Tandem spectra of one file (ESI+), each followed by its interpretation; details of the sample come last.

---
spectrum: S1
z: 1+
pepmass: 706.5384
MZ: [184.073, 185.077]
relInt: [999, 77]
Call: C38H77NO8P+; most likely C38H76NO8P as [M+H]+. No structure assigned. Confidence 0.97.
Annotated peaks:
184.073: C5H15NO4P+

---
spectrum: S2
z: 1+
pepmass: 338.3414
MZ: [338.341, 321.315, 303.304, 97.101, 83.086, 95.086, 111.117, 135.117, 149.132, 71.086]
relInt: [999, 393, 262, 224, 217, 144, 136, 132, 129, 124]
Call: Lipid FA 22:1 amide (C22H43NO, [M+H]+), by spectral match.
Annotated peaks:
71.086: C5H11+
83.086: C6H11+
95.086: C7H11+
97.101: C7H13+
111.117: C8H15+
135.117: C10H15+
149.132: C11H17+ (loss of C11H27NO)
303.304: C22H39+ (loss of H2O + NH3)
321.315: C22H41O+ (loss of NH3)
338.341: precursor

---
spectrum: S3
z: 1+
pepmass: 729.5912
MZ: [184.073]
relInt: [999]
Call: Lipid SM 36:2;O2 (C41H81N2O6P, [M+H]+); chains and positions are not fixed. Confidence 0.98.
Annotated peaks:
184.073: C5H15NO4P+

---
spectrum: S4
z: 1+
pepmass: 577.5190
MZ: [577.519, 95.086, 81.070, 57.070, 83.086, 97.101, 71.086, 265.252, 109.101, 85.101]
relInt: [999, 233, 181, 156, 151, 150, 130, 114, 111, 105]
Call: Ion formula C37H69O4+; adduct and structure open. Confidence 1.00.
Annotated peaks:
57.070: C4H9+
71.086: C5H11+
81.070: C6H9+
83.086: C6H11+
85.101: C6H13+
95.086: C7H11+
97.101: C7H13+
109.101: C8H13+
265.252: C18H33O+
577.519: precursor

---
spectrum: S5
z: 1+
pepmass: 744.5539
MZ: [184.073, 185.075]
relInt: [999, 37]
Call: Ion formula C41H79NO8P+; adduct and structure open. Confidence 0.96.
Annotated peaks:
184.073: C5H15NO4P+

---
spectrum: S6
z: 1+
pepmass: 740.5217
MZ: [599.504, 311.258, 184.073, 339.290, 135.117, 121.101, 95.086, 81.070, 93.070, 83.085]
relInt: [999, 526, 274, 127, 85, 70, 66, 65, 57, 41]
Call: Ion formula C41H75NO8P+; adduct and structure open. Confidence 1.00.
Annotated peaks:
81.070: C6H9+
83.085: C6H11+
93.070: C7H9+
95.086: C7H11+
121.101: C9H13+
135.117: C10H15+
184.073: C5H15NO4P+
311.258: C19H35O3+
339.290: C21H39O3+
599.504: C39H67O4+ (loss of C2H8NO4P)

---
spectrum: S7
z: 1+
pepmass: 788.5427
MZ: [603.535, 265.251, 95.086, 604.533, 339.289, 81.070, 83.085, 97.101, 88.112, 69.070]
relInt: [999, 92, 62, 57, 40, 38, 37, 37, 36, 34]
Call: PS 36:2, C42H78NO10P, [M+H]+; phosphatidylserine by its class-specific fragments.
Annotated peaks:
95.086: C7H11+
339.289: C21H39O3+
603.535: C39H71O4+ (loss of C3H8NO6P)

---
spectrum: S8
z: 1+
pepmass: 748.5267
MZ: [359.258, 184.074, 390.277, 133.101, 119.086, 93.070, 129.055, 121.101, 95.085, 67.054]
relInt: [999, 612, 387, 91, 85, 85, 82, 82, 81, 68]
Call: Ion formula C43H75NO7P+; adduct and structure open. Confidence 0.96.
Annotated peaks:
67.054: C5H7+
93.070: C7H9+
95.085: C7H11+
119.086: C9H11+
121.101: C9H13+
129.055: C6H9O3+
133.101: C10H13+
184.074: C5H15NO4P+
359.258: C23H35O3+
390.277: C20H41NO4P+

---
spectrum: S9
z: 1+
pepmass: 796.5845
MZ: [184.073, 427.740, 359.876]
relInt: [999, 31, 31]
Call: Ion formula C45H83NO8P+; adduct and structure open. Confidence 0.94.
Annotated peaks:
184.073: C5H15NO4P+

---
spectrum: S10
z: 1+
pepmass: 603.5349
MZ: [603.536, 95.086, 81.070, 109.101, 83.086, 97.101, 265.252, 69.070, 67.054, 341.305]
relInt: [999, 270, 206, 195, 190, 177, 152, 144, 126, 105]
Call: Ion formula C39H71O4+; adduct and structure open. Confidence 1.00.
Annotated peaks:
67.054: C5H7+
69.070: C5H9+
81.070: C6H9+
83.086: C6H11+
95.086: C7H11+
97.101: C7H13+
109.101: C8H13+
265.252: C18H33O+
341.305: C21H41O3+
603.536: precursor

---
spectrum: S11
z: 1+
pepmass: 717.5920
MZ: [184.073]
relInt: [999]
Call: Lipid SM 35:1;O2 (C40H81N2O6P, [M+H]+); chains and positions are not fixed. Confidence 0.92.
Annotated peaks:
184.073: C5H15NO4P+

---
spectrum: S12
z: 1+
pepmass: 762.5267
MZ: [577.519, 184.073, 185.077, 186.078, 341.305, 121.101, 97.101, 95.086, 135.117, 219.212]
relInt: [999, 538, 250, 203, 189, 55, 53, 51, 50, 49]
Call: Lipid: PS 34:1 (C40H76NO10P, [M+H]+).
Annotated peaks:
95.086: C7H11+
97.101: C7H13+
121.101: C9H13+
135.117: C10H15+
341.305: C21H41O3+
577.519: C37H69O4+ (loss of C3H8NO6P)

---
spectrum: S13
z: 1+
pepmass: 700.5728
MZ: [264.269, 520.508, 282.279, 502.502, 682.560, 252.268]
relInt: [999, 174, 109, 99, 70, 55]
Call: HexCer 18:1;O2/16:0, C40H77NO8, [M+H]+; hexosylceramide by its class-specific fragments. Double-bond positions are not determined.
Annotated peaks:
252.268: C17H34N+
264.269: C18H34N+
282.279: C18H36NO+
520.508: C34H66NO2+ (loss of C6H12O6)
682.560: C40H76NO7+ (loss of H2O)

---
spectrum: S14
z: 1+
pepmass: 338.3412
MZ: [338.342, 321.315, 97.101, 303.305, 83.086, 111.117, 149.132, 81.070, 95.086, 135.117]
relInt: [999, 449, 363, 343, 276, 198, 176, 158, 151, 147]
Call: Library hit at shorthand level: FA 22:1 amide | C22H43NO | [M+H]+.
Annotated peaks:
81.070: C6H9+
83.086: C6H11+
95.086: C7H11+
97.101: C7H13+
111.117: C8H15+
135.117: C10H15+
149.132: C11H17+ (loss of C11H27NO)
303.305: C22H39+ (loss of H2O + NH3)
321.315: C22H41O+ (loss of NH3)
338.342: precursor

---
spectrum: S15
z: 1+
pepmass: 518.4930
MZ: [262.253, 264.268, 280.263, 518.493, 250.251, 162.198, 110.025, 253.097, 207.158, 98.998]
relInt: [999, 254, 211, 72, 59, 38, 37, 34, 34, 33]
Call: C34H64NO2+; most likely C34H65NO3 as [M+H-H2O]+. No structure assigned. Class: Sphingolipids. Confidence 0.99.
Annotated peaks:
262.253: C18H32N+
264.268: C18H34N+
280.263: C18H34NO+
518.493: precursor

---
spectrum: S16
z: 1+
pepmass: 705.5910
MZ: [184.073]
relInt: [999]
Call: Lipid SM 34:0;O2 (C39H81N2O6P, [M+H]+); chains and positions are not fixed. Confidence 0.96.
Annotated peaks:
184.073: C5H15NO4P+

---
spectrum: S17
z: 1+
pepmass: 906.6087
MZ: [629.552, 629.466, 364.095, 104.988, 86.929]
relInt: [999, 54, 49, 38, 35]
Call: Lipid: PI 38:3 (C47H85O13P, [M+NH4]+).
Annotated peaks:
364.095: C17H19NO6P+
629.552: C41H73O4+

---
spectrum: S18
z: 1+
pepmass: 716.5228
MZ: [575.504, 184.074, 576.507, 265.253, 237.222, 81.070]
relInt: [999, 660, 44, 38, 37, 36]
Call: Ion formula C39H75NO8P+; adduct and structure open. Class: Glycerophospholipids. Confidence 1.00.
Annotated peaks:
184.074: C5H15NO4P+
575.504: C37H67O4+ (loss of C2H8NO4P)

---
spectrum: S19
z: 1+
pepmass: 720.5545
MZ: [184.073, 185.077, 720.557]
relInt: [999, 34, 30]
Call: Lipid PC 31:0 (C39H78NO8P, [M+H]+); chains and positions are not fixed. Confidence 0.99.
Annotated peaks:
184.073: C5H15NO4P+
720.557: precursor

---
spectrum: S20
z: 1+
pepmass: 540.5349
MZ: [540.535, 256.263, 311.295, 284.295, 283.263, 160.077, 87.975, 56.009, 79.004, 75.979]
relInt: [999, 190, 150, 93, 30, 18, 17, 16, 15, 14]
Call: Ion formula C34H70NO3+; adduct and structure open. Confidence 0.99.
Annotated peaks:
256.263: C16H34NO+
283.263: C18H35O2+
284.295: C18H38NO+
311.295: C20H39O2+
540.535: precursor

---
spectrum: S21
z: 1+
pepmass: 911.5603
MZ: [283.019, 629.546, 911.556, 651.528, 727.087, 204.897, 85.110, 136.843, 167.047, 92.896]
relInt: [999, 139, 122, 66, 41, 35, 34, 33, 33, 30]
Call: Lipid PI 38:3 (C47H85O13P, [M+Na]+); chains and positions are not fixed. Confidence 0.94.
Annotated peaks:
283.019: C6H13NaO9P+
629.546: C39H74NaO4+
911.556: precursor

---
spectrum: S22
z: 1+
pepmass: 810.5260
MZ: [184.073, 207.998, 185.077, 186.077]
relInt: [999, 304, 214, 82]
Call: Ion formula C42H78NNaO10P+; adduct and structure open. Another ion of the same compound would help confirm this. Confidence 0.98.
Annotated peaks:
207.998: C3H8NNaO6P+

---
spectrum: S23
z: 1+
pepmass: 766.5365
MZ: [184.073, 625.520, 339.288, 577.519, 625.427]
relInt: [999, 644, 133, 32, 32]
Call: Ion formula C43H77NO8P+; adduct and structure open. Confidence 1.00.
Annotated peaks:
184.073: C5H15NO4P+
339.288: C21H39O3+
625.520: C41H69O4+ (loss of C2H8NO4P)

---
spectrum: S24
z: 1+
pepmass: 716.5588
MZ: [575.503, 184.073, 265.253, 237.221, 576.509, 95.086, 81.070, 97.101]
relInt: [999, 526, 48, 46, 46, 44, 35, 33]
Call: ether phosphatidylcholine; PC O-32:2; C40H78NO7P; [M+H]+. Sum composition; the individual chains are not resolved.
Annotated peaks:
95.086: C7H11+
184.073: C5H15NO4P+
237.221: C16H29O+
265.253: C18H33O+
575.503: C37H67O4+ (loss of C3H12NO3P)

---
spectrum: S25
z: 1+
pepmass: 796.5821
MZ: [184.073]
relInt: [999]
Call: Ion formula C45H83NO8P+; adduct and structure open. Confidence 1.00.
Annotated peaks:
184.073: C5H15NO4P+

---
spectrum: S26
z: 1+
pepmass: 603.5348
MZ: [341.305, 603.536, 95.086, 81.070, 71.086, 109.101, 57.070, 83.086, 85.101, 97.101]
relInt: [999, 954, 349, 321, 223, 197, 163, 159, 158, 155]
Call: Ion formula C39H71O4+; adduct and structure open. Class: Glycerolipids. Confidence 0.98.
Annotated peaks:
57.070: C4H9+
71.086: C5H11+
81.070: C6H9+
83.086: C6H11+
85.101: C6H13+
95.086: C7H11+
97.101: C7H13+
109.101: C8H13+
341.305: C21H41O3+
603.536: precursor

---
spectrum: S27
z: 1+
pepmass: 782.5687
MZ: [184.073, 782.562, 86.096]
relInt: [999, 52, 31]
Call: C44H81NO8P+; most likely C44H80NO8P as [M+H]+. No structure assigned. Confidence 0.92.
Annotated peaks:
184.073: C5H15NO4P+
782.562: precursor

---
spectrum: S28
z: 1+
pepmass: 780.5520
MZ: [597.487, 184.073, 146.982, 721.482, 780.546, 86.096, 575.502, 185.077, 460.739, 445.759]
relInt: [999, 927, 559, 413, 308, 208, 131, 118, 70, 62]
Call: Ion formula C42H80NNaO8P+; adduct and structure open. Class: Glycerophospholipids. Confidence 0.99.
Annotated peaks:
86.096: C5H12N+
146.982: C2H5NaO4P+
780.546: precursor

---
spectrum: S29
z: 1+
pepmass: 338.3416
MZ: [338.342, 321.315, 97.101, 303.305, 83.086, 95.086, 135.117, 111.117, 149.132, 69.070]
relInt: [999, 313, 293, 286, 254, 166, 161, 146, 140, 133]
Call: C22H43NO, seen as [M+H]+: FA 22:1 amide.
Annotated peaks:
69.070: C5H9+
83.086: C6H11+
95.086: C7H11+
97.101: C7H13+
111.117: C8H15+
135.117: C10H15+
149.132: C11H17+ (loss of C11H27NO)
303.305: C22H39+ (loss of H2O + NH3)
321.315: C22H41O+ (loss of NH3)
338.342: precursor

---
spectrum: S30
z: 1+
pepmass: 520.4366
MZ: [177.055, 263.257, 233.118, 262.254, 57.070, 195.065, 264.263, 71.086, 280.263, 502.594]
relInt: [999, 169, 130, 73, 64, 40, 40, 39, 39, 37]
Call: C32H58NO4+; most likely C32H54O4 as [M+NH4]+. No structure assigned. Confidence 0.93.
Annotated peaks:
57.070: C4H9+
177.055: C10H9O3+
195.065: C10H11O4+
233.118: C14H17O3+
262.254: C18H32N+
Structure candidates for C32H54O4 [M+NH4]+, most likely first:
Docosyl trans-ferulate, CCCCCCCCCCCCCCCCCCCCCCOC(=O)C=Cc1ccc(O)c(OC)c1, p=0.10
CCCCCCCCCCCCCCCCCCOC(=O)C=Cc1ccc(OCC(C)C)c(OC)c1 (in silico), p=0.06
something else, p=0.84

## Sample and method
Species: Homo sapiens
Acquired on: Thermo Q Exactive Orbitrap
Material: LNCaP AI cells
Extract: butanol-methanol (1:1)
Method: positive polarity, reversed-phase C18
Strain: LNCaP AI
Run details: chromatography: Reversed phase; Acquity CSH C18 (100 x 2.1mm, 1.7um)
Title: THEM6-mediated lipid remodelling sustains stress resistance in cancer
